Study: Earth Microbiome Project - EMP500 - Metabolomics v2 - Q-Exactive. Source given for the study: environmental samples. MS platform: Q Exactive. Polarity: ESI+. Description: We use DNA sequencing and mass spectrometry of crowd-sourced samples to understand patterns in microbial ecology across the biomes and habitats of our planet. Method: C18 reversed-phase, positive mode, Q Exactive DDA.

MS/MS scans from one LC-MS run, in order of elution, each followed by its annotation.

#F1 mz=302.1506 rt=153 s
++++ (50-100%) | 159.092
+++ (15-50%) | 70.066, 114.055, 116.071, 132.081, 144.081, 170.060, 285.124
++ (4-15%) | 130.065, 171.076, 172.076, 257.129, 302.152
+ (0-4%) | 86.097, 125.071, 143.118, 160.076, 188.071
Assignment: Level 3: C16H19N3O3 | [M+H]+ | trp-pro or isomer | [nH]1cc(CC(N)C(=O)N2CCCC2C(=O)O)c2ccccc12. Belongs to Organic acids and derivatives > Carboxylic acids and derivatives.

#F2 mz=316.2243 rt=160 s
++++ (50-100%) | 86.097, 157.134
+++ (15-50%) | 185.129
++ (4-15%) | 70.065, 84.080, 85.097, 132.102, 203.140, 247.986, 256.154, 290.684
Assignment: Ion C15H30N3O4+, likely [M+H]+ of C15H29N3O4; structure open.
Structure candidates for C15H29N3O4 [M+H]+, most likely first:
  0.08 Ala-Ile-Ile, CCC(C)C(NC(=O)C(NC(=O)C(C)N)C(C)CC)C(=O)O
  0.06 Ala-Ile-Leu, CCC(C)C(NC(=O)C(C)N)C(=O)NC(CC(C)C)C(=O)O
  0.05 Ala-Leu-Ile, CCC(C)C(NC(=O)C(CC(C)C)NC(=O)C(C)N)C(=O)O
  0.03 Ala-Leu-Leu, CC(C)CC(NC(=O)C(CC(C)C)NC(=O)C(C)N)C(=O)O
  0.78 something else

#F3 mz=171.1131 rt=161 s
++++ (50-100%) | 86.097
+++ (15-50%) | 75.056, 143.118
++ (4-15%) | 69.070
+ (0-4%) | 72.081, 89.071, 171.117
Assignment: Composition C8H15N2O2+; not identified further. Class: Carboxylic acids and derivatives.
Structure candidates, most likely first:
  0.30 Gly-Ile, CCC(C)C(NC(=O)CN)C(=O)O as [M+H-H2O]+
  0.07 CCC(C)C1NC(=O)CNC1=O as [M+H]+
  0.03 Gly-Leu, CC(C)CC(NC(=O)CN)C(=O)O as [M+H-H2O]+
  0.60 something else

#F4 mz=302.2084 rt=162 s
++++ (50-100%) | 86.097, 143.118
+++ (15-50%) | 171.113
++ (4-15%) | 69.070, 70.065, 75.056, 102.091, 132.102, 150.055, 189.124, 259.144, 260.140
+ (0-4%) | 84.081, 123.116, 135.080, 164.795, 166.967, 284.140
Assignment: Ion C14H28N3O4+, likely [M+H]+ of C14H27N3O4; structure open.
Structure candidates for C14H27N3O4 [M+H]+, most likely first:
  0.17 Gly-Ile-Ile, CCC(C)C(NC(=O)C(NC(=O)CN)C(C)CC)C(=O)O
  0.05 Gly-Leu-Ile, CCC(C)C(NC(=O)C(CC(C)C)NC(=O)CN)C(=O)O
  0.04 Gly-Ile-Leu, CCC(C)C(NC(=O)CN)C(=O)NC(CC(C)C)C(=O)O
  0.74 something else

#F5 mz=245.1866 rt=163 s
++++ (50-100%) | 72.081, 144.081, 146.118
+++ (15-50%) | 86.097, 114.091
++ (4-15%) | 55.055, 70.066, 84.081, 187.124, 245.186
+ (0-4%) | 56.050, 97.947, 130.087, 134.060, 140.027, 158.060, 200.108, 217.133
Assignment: Ion C12H25N2O3+, likely [M+H]+ of C12H24N2O3; structure open.

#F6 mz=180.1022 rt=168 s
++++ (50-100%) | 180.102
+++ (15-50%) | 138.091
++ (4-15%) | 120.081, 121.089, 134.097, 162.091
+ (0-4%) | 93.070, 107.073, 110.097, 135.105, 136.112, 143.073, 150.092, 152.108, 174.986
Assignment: Composition C10H14NO2+; not identified further.

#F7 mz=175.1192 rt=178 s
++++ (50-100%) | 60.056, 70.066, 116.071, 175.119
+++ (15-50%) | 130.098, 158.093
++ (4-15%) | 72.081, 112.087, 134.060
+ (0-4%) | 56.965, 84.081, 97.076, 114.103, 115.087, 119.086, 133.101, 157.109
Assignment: C6H14N4O2, seen as [M+H]+. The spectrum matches Arginine, NC(N)=NCCCC(N)C(=O)O (MSI level 2).

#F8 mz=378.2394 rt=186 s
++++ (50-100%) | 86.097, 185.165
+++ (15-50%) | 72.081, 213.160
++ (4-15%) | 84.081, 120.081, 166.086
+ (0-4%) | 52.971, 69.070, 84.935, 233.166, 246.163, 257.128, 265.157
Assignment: Ion C20H32N3O4+, likely [M+H]+ of C20H31N3O4; structure open. Class: Polypeptides.
Structure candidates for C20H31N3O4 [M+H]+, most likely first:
  0.44 Ile-Val-Phe, CCC(C)C(N)C(=O)NC(C(=O)NC(Cc1ccccc1)C(=O)O)C(C)C
  0.04 Leu-Val-Phe, CC(C)CC(N)C(=O)NC(C(=O)NC(Cc1ccccc1)C(=O)O)C(C)C
  0.03 Val-Ile-Phe, CCC(C)C(NC(=O)C(N)C(C)C)C(=O)NC(Cc1ccccc1)C(=O)O
  0.49 something else

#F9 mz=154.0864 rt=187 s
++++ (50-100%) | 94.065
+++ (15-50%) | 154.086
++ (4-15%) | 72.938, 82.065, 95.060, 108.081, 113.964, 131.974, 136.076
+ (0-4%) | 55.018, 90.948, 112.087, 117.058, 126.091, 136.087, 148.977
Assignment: Ion C8H12NO2+, likely [M+H]+ of C8H11NO2; structure open.

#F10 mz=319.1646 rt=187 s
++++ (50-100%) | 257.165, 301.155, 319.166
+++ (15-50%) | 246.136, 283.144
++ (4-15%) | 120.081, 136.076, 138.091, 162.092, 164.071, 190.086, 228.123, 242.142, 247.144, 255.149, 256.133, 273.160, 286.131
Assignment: Ion C17H23N2O4+, likely [M+H]+ of C17H22N2O4; structure open.

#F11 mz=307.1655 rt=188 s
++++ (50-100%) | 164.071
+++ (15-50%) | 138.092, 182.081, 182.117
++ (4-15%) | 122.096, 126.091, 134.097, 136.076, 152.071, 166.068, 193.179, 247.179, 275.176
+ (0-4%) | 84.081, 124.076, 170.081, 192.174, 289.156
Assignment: Composition C16H23N2O4+; not identified further.

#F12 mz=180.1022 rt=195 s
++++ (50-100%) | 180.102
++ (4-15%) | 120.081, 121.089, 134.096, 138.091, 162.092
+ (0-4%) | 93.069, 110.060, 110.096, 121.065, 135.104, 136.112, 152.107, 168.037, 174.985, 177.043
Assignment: Composition C10H14NO2+; not identified further.

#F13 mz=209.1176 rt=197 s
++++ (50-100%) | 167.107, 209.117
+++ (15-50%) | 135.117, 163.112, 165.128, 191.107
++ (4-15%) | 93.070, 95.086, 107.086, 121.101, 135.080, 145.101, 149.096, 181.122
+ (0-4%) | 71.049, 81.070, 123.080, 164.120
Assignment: Composition C12H17O3+; not identified further.

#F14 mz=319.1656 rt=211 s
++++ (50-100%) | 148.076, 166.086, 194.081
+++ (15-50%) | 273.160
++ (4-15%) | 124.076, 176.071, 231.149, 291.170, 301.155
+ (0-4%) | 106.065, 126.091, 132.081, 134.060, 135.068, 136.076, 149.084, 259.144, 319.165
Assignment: Ion C17H23N2O4+, likely [M+H]+ of C17H22N2O4; structure open.

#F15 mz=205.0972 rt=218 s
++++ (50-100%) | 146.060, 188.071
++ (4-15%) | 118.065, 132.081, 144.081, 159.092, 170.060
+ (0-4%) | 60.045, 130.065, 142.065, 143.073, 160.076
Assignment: Putatively Tryptophan (C11H12N2O2, [M+H]+): NC(Cc1c[nH]c2ccccc12)C(=O)O The isomer O=C(O)CNCc1c[nH]c2ccccc12 fits about as well. (Organoheterocyclic compounds > Indoles and derivatives)

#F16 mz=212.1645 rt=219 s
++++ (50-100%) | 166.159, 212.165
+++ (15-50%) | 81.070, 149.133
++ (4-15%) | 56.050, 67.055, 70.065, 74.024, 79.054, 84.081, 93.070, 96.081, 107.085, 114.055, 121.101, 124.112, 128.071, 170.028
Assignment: Composition C12H22NO2+; not identified further. Class: Carboxylic acids and derivatives.

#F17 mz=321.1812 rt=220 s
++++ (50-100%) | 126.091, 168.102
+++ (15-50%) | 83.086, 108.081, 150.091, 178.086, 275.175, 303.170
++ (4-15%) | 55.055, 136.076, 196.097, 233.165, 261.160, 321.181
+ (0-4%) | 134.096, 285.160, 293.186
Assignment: Composition C17H25N2O4+; not identified further.

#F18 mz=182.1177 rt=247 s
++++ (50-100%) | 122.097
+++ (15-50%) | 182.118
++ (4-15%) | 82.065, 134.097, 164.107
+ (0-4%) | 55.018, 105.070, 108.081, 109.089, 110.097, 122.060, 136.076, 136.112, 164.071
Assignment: Composition C10H16NO2+; not identified further.

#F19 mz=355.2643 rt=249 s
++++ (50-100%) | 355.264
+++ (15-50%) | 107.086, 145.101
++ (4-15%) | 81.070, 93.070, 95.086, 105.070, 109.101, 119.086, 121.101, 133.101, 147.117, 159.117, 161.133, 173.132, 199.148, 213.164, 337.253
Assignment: Composition C24H35O2+; not identified further. Class: Steroids and steroid derivatives.

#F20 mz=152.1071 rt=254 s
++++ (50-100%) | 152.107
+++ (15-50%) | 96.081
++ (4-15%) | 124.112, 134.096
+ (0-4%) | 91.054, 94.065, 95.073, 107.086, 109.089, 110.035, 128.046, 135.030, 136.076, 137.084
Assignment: Ion C9H14NO+, likely [M+H]+ of C9H13NO; structure open.
